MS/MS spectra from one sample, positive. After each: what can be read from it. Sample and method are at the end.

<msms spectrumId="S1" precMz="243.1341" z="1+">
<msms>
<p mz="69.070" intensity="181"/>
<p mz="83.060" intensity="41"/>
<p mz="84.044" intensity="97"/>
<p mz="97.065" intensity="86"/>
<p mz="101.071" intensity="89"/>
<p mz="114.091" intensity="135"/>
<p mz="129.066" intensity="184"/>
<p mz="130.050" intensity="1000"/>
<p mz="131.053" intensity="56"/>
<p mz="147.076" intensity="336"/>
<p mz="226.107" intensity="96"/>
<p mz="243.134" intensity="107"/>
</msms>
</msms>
C11H19N2O4+; most likely C11H18N2O4 as [M+H]+. No structure assigned. Likely class: Carboxylic acids and derivatives. (p = 0.74). It comes off at 309 s. Energy setting: 35.
Peak formulas, by exact mass: 243.134 precursor | 226.107 C11H16NO4+ loss of NH3 | 147.076 C5H11N2O3+ loss of C6H8O | 130.050 C5H8NO3+ | 129.066 C5H9N2O2+ | 114.091 C6H12NO+ | 101.071 C4H9N2O+ | 97.065 C6H9O+ | 84.044 C4H6NO+ | 83.060 C4H7N2+ | 69.070 C5H9+

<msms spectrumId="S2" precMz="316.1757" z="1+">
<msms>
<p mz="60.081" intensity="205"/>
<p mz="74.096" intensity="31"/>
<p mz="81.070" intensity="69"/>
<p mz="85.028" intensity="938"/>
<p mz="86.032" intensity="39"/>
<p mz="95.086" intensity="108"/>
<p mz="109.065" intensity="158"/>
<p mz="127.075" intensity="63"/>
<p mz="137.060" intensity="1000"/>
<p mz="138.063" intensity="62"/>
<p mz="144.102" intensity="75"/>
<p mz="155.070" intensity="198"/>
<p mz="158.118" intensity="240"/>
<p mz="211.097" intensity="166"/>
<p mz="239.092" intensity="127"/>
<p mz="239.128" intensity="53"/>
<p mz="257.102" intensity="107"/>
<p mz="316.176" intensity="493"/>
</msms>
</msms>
[M+H]+ of CAR 8:2;O2, C15H25NO6 (rule-based lipid annotation). Only the carbons, unsaturation and extra oxygens of the chain are known. It comes off at 309 s. Energy setting: 35.
Peak formulas, by exact mass: 316.176 precursor | 257.102 C12H17O6+ loss of C3H9N | 239.128 C13H19O4+ loss of C2H7NO2 | 239.092 C12H15O5+ loss of C3H11NO | 211.097 C11H15O4+ | 158.118 C8H16NO2+ | 155.070 C8H11O3+ | 144.102 C7H14NO2+ | 137.060 C8H9O2+ | 127.075 C7H11O2+ | 109.065 C7H9O+ | 95.086 C7H11+ | 85.028 C4H5O2+ | 81.070 C6H9+ | 60.081 C3H10N+

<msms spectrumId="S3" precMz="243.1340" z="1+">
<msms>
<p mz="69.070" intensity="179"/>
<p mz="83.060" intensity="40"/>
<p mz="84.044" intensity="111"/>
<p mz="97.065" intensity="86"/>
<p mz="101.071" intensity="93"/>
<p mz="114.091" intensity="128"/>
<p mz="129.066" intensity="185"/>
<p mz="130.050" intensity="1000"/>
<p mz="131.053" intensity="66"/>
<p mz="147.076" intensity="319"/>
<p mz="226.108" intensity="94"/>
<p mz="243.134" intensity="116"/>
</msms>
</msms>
C11H19N2O4+; most likely C11H18N2O4 as [M+H]+. No structure assigned. (p = 0.74). It comes off at 310 s. Energy setting: 35.
Peak formulas, by exact mass: 243.134 precursor | 226.108 C11H16NO4+ loss of NH3 | 147.076 C5H11N2O3+ loss of C6H8O | 130.050 C5H8NO3+ | 129.066 C5H9N2O2+ | 114.091 C6H12NO+ | 101.071 C4H9N2O+ | 97.065 C6H9O+ | 84.044 C4H6NO+ | 69.070 C5H9+

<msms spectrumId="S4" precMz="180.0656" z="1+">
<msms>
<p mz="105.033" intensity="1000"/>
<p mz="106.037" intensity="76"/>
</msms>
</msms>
The ion is C9H10NO3+. Likely class: Benzene and substituted derivatives. (p = 1.00). It comes off at 310 s. Energy setting: 35.
Peak formulas, by exact mass: 105.033 C7H5O+ loss of C2H5NO2

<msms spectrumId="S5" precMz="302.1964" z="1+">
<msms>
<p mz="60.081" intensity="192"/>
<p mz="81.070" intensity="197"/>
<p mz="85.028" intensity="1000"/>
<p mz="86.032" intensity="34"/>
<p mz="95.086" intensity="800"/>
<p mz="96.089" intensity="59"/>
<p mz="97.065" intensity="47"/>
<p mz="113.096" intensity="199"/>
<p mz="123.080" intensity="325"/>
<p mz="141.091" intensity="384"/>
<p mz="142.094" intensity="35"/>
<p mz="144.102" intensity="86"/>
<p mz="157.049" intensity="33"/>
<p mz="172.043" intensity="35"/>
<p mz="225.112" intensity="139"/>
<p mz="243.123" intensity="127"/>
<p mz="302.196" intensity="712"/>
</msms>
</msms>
[M+H]+ of CAR 8:1;O, C15H27NO5 (rule-based lipid annotation). Only the carbons, unsaturation and extra oxygens of the chain are known. It comes off at 310 s. Energy setting: 35.
Peak formulas, by exact mass: 302.196 precursor | 243.123 C12H19O5+ loss of C3H9N | 225.112 C12H17O4+ loss of C3H11NO | 144.102 C7H14NO2+ | 141.091 C8H13O2+ | 123.080 C8H11O+ | 113.096 C7H13O+ | 97.065 C6H9O+ | 95.086 C7H11+ | 85.028 C4H5O2+ | 81.070 C6H9+ | 60.081 C3H10N+

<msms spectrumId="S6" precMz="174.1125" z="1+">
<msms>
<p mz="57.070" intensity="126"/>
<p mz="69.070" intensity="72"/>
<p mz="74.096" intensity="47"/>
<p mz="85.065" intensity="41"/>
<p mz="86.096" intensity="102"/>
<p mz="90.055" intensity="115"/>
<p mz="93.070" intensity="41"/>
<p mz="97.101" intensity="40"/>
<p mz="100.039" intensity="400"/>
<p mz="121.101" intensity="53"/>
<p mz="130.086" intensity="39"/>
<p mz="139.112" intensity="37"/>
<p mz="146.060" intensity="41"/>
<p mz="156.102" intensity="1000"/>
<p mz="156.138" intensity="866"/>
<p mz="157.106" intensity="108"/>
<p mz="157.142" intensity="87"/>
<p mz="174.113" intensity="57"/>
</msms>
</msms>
C8H16NO3+; most likely C8H15NO3 as [M+H]+. No structure assigned. (p = 0.99). It comes off at 310 s. Energy setting: 35.
Peak formulas, by exact mass: 174.113 precursor | 156.102 C8H14NO2+ loss of H2O | 100.039 C4H6NO2+ loss of C4H10O | 93.070 C7H9+ loss of CH7NO3 | 90.055 C3H8NO2+ loss of C5H8O | 86.096 C5H12N+ loss of C3H4O3 | 85.065 C5H9O+ loss of C3H7NO2 | 74.096 C4H12N+ | 69.070 C5H9+ | 57.070 C4H9+

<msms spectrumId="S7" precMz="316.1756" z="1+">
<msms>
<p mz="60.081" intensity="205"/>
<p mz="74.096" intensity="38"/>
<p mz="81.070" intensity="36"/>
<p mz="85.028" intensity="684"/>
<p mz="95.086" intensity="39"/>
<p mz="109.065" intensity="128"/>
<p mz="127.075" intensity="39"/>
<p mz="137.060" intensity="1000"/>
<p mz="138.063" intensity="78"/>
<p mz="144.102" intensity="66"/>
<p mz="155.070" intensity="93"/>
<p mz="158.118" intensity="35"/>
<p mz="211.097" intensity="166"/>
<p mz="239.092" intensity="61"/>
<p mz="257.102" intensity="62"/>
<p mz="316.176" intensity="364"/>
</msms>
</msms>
Fragments are those of a acylcarnitine. Mass fits CAR 8:2;O2, C15H25NO6, as [M+H]+. Only the carbons, unsaturation and extra oxygens of the chain are known. It comes off at 310 s. Energy setting: 35.
Peak formulas, by exact mass: 316.176 precursor | 257.102 C12H17O6+ loss of C3H9N | 239.092 C12H15O5+ loss of C3H11NO | 211.097 C11H15O4+ | 155.070 C8H11O3+ | 144.102 C7H14NO2+ | 137.060 C8H9O2+ | 109.065 C7H9O+ | 85.028 C4H5O2+ | 60.081 C3H10N+

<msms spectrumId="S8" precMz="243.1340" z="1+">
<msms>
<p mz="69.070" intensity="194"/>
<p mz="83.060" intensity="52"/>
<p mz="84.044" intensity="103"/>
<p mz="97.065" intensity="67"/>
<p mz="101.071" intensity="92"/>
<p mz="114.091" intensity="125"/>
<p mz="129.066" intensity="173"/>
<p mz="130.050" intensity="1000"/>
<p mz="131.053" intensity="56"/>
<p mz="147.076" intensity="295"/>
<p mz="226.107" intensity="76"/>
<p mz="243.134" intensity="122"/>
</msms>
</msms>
C11H19N2O4+; most likely C11H18N2O4 as [M+H]+. No structure assigned. Likely class: Carboxylic acids and derivatives. (p = 0.74). It comes off at 311 s. Energy setting: 35.
Peak formulas, by exact mass: 243.134 precursor | 226.107 C11H16NO4+ loss of NH3 | 147.076 C5H11N2O3+ loss of C6H8O | 130.050 C5H8NO3+ | 129.066 C5H9N2O2+ | 114.091 C6H12NO+ | 101.071 C4H9N2O+ | 97.065 C6H9O+ | 84.044 C4H6NO+ | 83.060 C4H7N2+ | 69.070 C5H9+

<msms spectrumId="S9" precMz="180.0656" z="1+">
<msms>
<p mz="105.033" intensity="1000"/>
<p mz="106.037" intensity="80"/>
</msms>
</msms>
The ion is C9H10NO3+. (p = 1.00). It comes off at 311 s. Energy setting: 35.
Peak formulas, by exact mass: 105.033 C7H5O+ loss of C2H5NO2

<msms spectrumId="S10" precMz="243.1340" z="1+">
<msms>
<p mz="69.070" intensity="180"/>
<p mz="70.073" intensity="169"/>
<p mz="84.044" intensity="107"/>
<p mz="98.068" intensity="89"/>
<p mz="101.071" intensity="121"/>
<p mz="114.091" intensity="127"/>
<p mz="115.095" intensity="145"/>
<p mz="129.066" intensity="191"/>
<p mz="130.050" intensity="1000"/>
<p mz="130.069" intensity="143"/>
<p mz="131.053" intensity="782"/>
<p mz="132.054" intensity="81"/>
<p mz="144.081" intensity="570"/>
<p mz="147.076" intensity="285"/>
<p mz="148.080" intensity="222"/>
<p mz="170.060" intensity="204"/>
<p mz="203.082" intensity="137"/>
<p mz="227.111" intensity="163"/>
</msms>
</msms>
The ion is C11H19N2O4+. (p = 1.00). It comes off at 311 s. Energy setting: 35.
Peak formulas, by exact mass: 147.076 C5H11N2O3+ loss of C6H8O | 144.081 C10H10N+ loss of CH9NO4 | 130.050 C5H8NO3+ | 129.066 C5H9N2O2+ | 114.091 C6H12NO+ | 101.071 C4H9N2O+ | 84.044 C4H6NO+ | 69.070 C5H9+

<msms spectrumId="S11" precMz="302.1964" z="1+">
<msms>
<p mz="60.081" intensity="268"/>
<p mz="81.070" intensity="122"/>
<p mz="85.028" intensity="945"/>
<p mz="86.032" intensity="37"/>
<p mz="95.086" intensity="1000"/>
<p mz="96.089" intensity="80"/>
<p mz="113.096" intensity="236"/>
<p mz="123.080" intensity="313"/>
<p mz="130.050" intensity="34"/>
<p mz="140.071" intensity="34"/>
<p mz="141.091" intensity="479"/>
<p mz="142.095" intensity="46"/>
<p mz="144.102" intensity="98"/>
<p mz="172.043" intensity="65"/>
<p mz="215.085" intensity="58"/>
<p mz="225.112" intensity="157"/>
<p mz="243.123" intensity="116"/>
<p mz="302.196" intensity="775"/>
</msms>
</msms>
Fragments are those of a acylcarnitine. Mass fits CAR 8:1;O, C15H27NO5, as [M+H]+. It comes off at 311 s. Energy setting: 35.
Peak formulas, by exact mass: 302.196 precursor | 243.123 C12H19O5+ loss of C3H9N | 225.112 C12H17O4+ loss of C3H11NO | 144.102 C7H14NO2+ | 141.091 C8H13O2+ | 123.080 C8H11O+ | 113.096 C7H13O+ | 95.086 C7H11+ | 85.028 C4H5O2+ | 81.070 C6H9+ | 60.081 C3H10N+

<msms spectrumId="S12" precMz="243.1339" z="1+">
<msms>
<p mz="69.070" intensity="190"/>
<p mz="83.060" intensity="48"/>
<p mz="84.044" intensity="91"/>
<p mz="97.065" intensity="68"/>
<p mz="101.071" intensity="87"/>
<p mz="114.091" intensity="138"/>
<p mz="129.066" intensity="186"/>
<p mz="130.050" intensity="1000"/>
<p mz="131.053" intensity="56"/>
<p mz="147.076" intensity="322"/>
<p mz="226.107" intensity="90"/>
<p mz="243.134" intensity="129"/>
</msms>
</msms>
C11H19N2O4+; most likely C11H18N2O4 as [M+H]+. No structure assigned. (p = 0.74). It comes off at 312 s. Energy setting: 35.
Peak formulas, by exact mass: 243.134 precursor | 226.107 C11H16NO4+ loss of NH3 | 147.076 C5H11N2O3+ loss of C6H8O | 130.050 C5H8NO3+ | 129.066 C5H9N2O2+ | 114.091 C6H12NO+ | 101.071 C4H9N2O+ | 97.065 C6H9O+ | 84.044 C4H6NO+ | 83.060 C4H7N2+ | 69.070 C5H9+

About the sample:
MS platform: Thermo Orbitrap Exploris 480
Run type: pooled QC
Sample metadata: material: Urine; chromatography: Reversed phase; ACQUITY UPLC HSS C18 (100 x 2.1mm,1.8um); sample source: Solvent Mixture
Study: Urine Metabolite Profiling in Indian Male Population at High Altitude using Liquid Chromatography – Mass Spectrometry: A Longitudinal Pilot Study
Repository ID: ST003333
